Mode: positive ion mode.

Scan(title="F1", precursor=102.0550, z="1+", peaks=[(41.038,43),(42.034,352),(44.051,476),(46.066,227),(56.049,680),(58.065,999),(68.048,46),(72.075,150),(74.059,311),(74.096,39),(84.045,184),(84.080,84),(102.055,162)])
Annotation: C4H8NO2+; most likely C4H7NO2 as [M+H]+. No structure assigned. (p = 0.91). RT = 846 s.
Chance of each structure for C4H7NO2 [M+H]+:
3-(dimethylamino)oxiran-2-one, CN(C)C1OC1=O, p=10%
1-methylaziridine-2-carboxylic acid, CN1CC1C(=O)O, p=7%
none of these, p=83%
Annotated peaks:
41.038 C3H5+ loss of CH3NO2
42.034 C2H4N+ loss of C2H4O2
46.066 C2H8N+ loss of C2O2
56.049 C3H6N+ loss of CH2O2
58.065 C3H8N+ loss of CO2
74.059 C3H8NO+ loss of CO
84.045 C4H6NO+ loss of H2O
102.055 C4H8NO2+ precursor

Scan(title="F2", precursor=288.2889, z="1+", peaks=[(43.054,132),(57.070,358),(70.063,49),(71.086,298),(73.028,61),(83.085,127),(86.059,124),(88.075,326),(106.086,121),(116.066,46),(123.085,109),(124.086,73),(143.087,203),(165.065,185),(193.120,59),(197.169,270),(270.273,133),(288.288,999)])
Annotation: Ion formula C17H38NO2+; adduct and structure open. (p = 0.98). RT = 731 s.
Chance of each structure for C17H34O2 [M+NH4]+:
FA 17:0, CCCCCCCCCCCCCCCCC(=O)O, p=8%
Methyl hexadecanoate, CCCCCCCCCCCCCCCC(=O)OC, p=7%
none of these, p=85%
Annotated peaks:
43.054 C3H7+
57.070 C4H9+
71.086 C5H11+
73.028 C3H5O2+
83.085 C6H11+
86.059 C4H8NO+
88.075 C4H10NO+
106.086 C4H12NO2+
288.288 C17H38NO2+ precursor

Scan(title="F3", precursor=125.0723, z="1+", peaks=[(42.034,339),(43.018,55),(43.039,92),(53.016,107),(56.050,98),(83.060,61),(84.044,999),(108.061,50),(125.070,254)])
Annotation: Ion formula C6H9N2O+; adduct and structure open. (p = 0.91). RT = 795 s.
Annotated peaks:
42.034 C2H4N+ loss of C4H5NO
43.018 C2H3O+ loss of C4H6N2
56.050 C3H6N+ loss of C3H3NO
83.060 C4H7N2+ loss of C2H2O
84.044 C4H6NO+ loss of C2H3N
125.070 C6H9N2O+ precursor

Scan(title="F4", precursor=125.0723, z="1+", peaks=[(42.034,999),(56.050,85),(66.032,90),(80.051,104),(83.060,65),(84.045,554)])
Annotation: Ion formula C6H9N2O+; adduct and structure open. (p = 0.91). RT = 781 s.
Annotated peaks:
42.034 C2H4N+ loss of C4H5NO
56.050 C3H6N+ loss of C3H3NO
83.060 C4H7N2+ loss of C2H2O
84.045 C4H6NO+ loss of C2H3N

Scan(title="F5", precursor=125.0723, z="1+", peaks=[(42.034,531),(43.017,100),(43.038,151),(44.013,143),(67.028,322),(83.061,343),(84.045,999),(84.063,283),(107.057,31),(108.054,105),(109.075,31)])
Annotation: Ion formula C6H9N2O+; adduct and structure open. (p = 0.91). RT = 770 s.
Annotated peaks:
42.034 C2H4N+ loss of C4H5NO
43.017 C2H3O+ loss of C4H6N2
44.013 CH2NO+ loss of C5H7N
67.028 C3H3N2+ loss of C3H6O
83.061 C4H7N2+ loss of C2H2O
84.045 C4H6NO+ loss of C2H3N

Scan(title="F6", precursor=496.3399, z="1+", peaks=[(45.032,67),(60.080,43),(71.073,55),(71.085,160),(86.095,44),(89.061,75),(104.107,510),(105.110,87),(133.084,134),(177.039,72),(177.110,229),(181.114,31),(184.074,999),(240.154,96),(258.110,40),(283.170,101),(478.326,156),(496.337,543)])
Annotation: lysophosphatidylcholine; LPC 16:0; C24H50NO7P; [M+H]+. The spectrum gives chain length, not branching or attachment site. RT = 745 s.
Annotated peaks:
60.080 C3H10N+
71.085 C5H11+
86.095 C5H12N+
104.107 C5H14NO+
184.074 C5H15NO4P+
478.326 C24H49NO6P+ loss of H2O
496.337 C24H51NO7P+ precursor

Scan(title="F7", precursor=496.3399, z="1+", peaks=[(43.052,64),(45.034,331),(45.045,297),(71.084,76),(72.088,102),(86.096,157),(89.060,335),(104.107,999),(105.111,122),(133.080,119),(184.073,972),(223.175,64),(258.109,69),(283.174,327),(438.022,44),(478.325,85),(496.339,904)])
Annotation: Level 3: LPC 16:0 | C24H50NO7P | [M+H]+. Branching and the place of the chain on the backbone are not determined. RT = 779 s.
Annotated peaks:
86.096 C5H12N+
104.107 C5H14NO+
184.073 C5H15NO4P+
258.109 C8H21NO6P+
478.325 C24H49NO6P+ loss of H2O
496.339 C24H51NO7P+ precursor

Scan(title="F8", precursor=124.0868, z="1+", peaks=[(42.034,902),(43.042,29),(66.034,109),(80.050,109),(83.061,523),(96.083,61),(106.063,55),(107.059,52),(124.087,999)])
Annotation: Ion formula C6H10N3+; adduct and structure open. (p = 1.00). RT = 765 s.
Annotated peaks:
42.034 C2H4N+ loss of C4H6N2
66.034 C4H4N+ loss of C2H6N2
83.061 C4H7N2+ loss of C2H3N
124.087 C6H10N3+ precursor

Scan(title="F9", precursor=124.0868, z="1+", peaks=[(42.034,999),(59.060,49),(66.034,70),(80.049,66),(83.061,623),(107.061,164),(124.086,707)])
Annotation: Ion formula C6H10N3+; adduct and structure open. (p = 1.00). RT = 796 s.
Annotated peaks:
42.034 C2H4N+ loss of C4H6N2
59.060 C2H7N2+ loss of C4H3N
66.034 C4H4N+ loss of C2H6N2
80.049 C5H6N+ loss of CH4N2
83.061 C4H7N2+ loss of C2H3N
107.061 C6H7N2+ loss of NH3
124.086 C6H10N3+ precursor

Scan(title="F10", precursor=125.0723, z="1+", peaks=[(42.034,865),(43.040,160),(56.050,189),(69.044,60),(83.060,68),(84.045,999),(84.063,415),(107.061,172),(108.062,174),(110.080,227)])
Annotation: Ion formula C6H9N2O+; adduct and structure open. (p = 0.91). RT = 823 s.
Annotated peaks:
42.034 C2H4N+ loss of C4H5NO
56.050 C3H6N+ loss of C3H3NO
69.044 C3H5N2+ loss of C3H4O
83.060 C4H7N2+ loss of C2H2O
84.045 C4H6NO+ loss of C2H3N
107.061 C6H7N2+ loss of H2O

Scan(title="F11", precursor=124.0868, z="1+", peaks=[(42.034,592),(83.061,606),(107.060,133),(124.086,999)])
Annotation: Ion formula C6H10N3+; adduct and structure open. (p = 1.00). RT = 865 s.
Annotated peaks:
42.034 C2H4N+ loss of C4H6N2
83.061 C4H7N2+ loss of C2H3N
107.060 C6H7N2+ loss of NH3
124.086 C6H10N3+ precursor

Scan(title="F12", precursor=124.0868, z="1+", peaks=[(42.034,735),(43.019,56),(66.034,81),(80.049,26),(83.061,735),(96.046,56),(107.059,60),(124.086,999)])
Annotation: Ion formula C6H10N3+; adduct and structure open. (p = 1.00). RT = 832 s.
Annotated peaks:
42.034 C2H4N+ loss of C4H6N2
66.034 C4H4N+ loss of C2H6N2
83.061 C4H7N2+ loss of C2H3N
124.086 C6H10N3+ precursor

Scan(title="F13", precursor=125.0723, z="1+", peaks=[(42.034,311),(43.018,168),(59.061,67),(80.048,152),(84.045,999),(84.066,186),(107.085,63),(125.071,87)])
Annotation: Ion formula C6H9N2O+; adduct and structure open. (p = 0.91). RT = 830 s.
Annotated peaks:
42.034 C2H4N+ loss of C4H5NO
43.018 C2H3O+ loss of C4H6N2
59.061 C2H7N2+ loss of C4H2O
80.048 C5H6N+ loss of CH3NO
84.045 C4H6NO+ loss of C2H3N
125.071 C6H9N2O+ precursor

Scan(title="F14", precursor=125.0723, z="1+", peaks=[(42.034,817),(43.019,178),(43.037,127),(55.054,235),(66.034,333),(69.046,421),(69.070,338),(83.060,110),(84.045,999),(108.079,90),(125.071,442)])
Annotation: Ion formula C6H9N2O+; adduct and structure open. (p = 0.91). RT = 810 s.
Annotated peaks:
42.034 C2H4N+ loss of C4H5NO
55.054 C4H7+ loss of C2H2N2O
66.034 C4H4N+ loss of C2H5NO
69.070 C5H9+ loss of CN2O
83.060 C4H7N2+ loss of C2H2O
84.045 C4H6NO+ loss of C2H3N
125.071 C6H9N2O+ precursor

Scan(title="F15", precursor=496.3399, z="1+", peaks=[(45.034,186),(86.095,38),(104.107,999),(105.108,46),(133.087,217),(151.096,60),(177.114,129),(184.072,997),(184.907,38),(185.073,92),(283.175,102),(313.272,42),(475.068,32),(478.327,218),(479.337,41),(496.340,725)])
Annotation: Lipid: LPC 16:0 (C24H50NO7P, [M+H]+). RT = 746 s.
Annotated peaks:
45.034 C2H5O+
104.107 C5H14NO+
151.096 C6H15O4+
184.072 C5H15NO4P+
313.272 C19H37O3+
478.327 C24H49NO6P+ loss of H2O
496.340 C24H51NO7P+ precursor

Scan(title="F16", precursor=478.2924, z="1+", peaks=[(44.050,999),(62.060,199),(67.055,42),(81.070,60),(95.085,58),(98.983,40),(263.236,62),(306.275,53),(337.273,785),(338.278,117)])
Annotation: Fragments are those of a lysophosphatidylethanolamine. Mass fits LPE 18:2, C23H44NO7P, as [M+H]+. Double-bond position and branching are not determined. RT = 866 s.
Annotated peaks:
44.050 C2H6N+
62.060 C2H8NO+
67.055 C5H7+
81.070 C6H9+
95.085 C7H11+
98.983 H4O4P+
263.236 C18H31O+
337.273 C21H37O3+

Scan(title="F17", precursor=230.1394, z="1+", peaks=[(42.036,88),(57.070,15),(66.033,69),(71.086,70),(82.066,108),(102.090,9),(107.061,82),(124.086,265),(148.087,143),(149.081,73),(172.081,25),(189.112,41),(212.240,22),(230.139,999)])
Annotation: Ion formula C12H16N5+; adduct and structure open. Likely class: Diazines. (p = 0.94). RT = 841 s.
Annotated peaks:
57.070 C4H9+
66.033 C4H4N+
71.086 C5H11+
107.061 C6H7N2+
124.086 C6H10N3+
148.087 C8H10N3+ loss of C4H6N2
149.081 C7H9N4+ loss of C5H7N
230.139 C12H16N5+ precursor

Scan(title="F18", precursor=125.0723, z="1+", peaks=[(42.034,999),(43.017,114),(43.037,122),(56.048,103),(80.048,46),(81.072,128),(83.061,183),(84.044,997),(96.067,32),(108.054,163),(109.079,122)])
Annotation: Ion formula C6H9N2O+; adduct and structure open. (p = 0.91). RT = 772 s.
Annotated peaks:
42.034 C2H4N+ loss of C4H5NO
43.017 C2H3O+ loss of C4H6N2
56.048 C3H6N+ loss of C3H3NO
84.044 C4H6NO+ loss of C2H3N

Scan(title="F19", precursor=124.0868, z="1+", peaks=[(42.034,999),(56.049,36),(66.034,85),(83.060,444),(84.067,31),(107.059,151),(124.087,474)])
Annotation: Ion formula C6H10N3+; adduct and structure open. (p = 1.00). RT = 764 s.
Annotated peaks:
42.034 C2H4N+ loss of C4H6N2
66.034 C4H4N+ loss of C2H6N2
83.060 C4H7N2+ loss of C2H3N
107.059 C6H7N2+ loss of NH3
124.087 C6H10N3+ precursor

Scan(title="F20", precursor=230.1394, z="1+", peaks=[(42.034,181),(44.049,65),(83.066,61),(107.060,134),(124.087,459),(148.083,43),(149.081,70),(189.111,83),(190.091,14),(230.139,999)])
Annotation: Ion formula C12H16N5+; adduct and structure open. Likely class: Diazines. (p = 0.94). RT = 743 s.
Annotated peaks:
42.034 C2H4N+
44.049 C2H6N+
107.060 C6H7N2+
124.087 C6H10N3+
230.139 C12H16N5+ precursor

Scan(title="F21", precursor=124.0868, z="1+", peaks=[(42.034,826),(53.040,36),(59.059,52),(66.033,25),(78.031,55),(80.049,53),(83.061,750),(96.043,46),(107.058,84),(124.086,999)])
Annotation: Ion formula C6H10N3+; adduct and structure open. (p = 1.00). RT = 863 s.
Annotated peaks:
42.034 C2H4N+ loss of C4H6N2
59.059 C2H7N2+ loss of C4H3N
80.049 C5H6N+ loss of CH4N2
83.061 C4H7N2+ loss of C2H3N
124.086 C6H10N3+ precursor

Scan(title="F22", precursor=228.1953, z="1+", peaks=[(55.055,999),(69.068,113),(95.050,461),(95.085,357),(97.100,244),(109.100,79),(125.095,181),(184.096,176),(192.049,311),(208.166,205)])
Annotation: Ion formula C13H26NO2+; adduct and structure open. (p = 0.96). RT = 774 s.
Annotated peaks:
55.055 C4H7+
95.085 C7H11+
109.100 C8H13+
125.095 C8H13O+

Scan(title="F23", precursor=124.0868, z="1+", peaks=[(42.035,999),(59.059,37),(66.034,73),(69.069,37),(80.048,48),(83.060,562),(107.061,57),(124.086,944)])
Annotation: Ion formula C6H10N3+; adduct and structure open. (p = 1.00). RT = 830 s.
Annotated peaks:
42.035 C2H4N+ loss of C4H6N2
66.034 C4H4N+ loss of C2H6N2
83.060 C4H7N2+ loss of C2H3N
107.061 C6H7N2+ loss of NH3
124.086 C6H10N3+ precursor

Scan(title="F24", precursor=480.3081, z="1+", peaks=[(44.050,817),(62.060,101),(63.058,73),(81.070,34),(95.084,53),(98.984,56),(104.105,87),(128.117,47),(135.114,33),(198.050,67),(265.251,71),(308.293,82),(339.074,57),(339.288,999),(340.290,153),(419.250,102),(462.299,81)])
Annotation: [M+H]+ of LPE 18:1, C23H46NO7P (rule-based lipid annotation). RT = 855 s.
Annotated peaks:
44.050 C2H6N+
62.060 C2H8NO+
95.084 C7H11+
98.984 H4O4P+
265.251 C18H33O+
308.293 C20H38NO+
339.288 C21H39O3+
462.299 C23H45NO6P+ loss of H2O

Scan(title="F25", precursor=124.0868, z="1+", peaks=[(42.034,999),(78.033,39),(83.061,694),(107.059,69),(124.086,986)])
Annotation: Ion formula C6H10N3+; adduct and structure open. (p = 1.00). RT = 798 s.
Annotated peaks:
42.034 C2H4N+ loss of C4H6N2
83.061 C4H7N2+ loss of C2H3N
124.086 C6H10N3+ precursor

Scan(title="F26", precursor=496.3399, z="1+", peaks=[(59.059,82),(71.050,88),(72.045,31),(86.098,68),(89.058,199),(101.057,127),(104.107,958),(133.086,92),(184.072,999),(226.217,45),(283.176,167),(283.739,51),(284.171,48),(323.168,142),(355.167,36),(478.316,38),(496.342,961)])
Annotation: Fragments are those of a lysophosphatidylcholine. Mass fits LPC 16:0, C24H50NO7P, as [M+H]+. The spectrum gives chain length, not branching or attachment site. RT = 787 s.
Annotated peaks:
71.050 C4H7O+
104.107 C5H14NO+
184.072 C9H12O4+•
496.342 C24H51NO7P+ precursor

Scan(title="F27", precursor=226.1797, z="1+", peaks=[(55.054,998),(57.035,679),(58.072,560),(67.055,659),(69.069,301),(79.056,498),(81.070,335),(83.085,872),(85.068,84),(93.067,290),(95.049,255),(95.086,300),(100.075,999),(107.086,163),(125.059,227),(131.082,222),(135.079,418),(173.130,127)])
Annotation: Ion formula C13H24NO2+; adduct and structure open. (p = 0.98). RT = 797 s.
Annotated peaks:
55.054 C4H7+
67.055 C5H7+
69.069 C5H9+
81.070 C6H9+
83.085 C6H11+
95.049 C6H7O+
95.086 C7H11+
100.075 C5H10NO+
107.086 C8H11+
125.059 C7H9O2+

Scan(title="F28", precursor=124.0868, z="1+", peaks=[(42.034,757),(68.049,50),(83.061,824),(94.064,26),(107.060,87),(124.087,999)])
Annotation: Ion formula C6H10N3+; adduct and structure open. (p = 1.00). RT = 732 s.
Annotated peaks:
42.034 C2H4N+ loss of C4H6N2
68.049 C4H6N+ loss of C2H4N2
83.061 C4H7N2+ loss of C2H3N
107.060 C6H7N2+ loss of NH3
124.087 C6H10N3+ precursor

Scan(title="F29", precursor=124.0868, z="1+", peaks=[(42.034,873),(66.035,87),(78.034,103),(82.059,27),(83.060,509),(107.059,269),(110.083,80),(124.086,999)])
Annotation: Ion formula C6H10N3+; adduct and structure open. (p = 1.00). RT = 734 s.
Annotated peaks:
42.034 C2H4N+ loss of C4H6N2
66.035 C4H4N+ loss of C2H6N2
78.034 C5H4N+ loss of CH6N2
83.060 C4H7N2+ loss of C2H3N
107.059 C6H7N2+ loss of NH3
124.086 C6H10N3+ precursor

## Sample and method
Sample origin: Homo sapiens
MS platform: 6545 Q-TOF LC/MS
Dose: 2 uL injection
Dataset: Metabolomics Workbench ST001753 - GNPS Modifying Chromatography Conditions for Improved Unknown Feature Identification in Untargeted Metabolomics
Tags: GNPS
MassIVE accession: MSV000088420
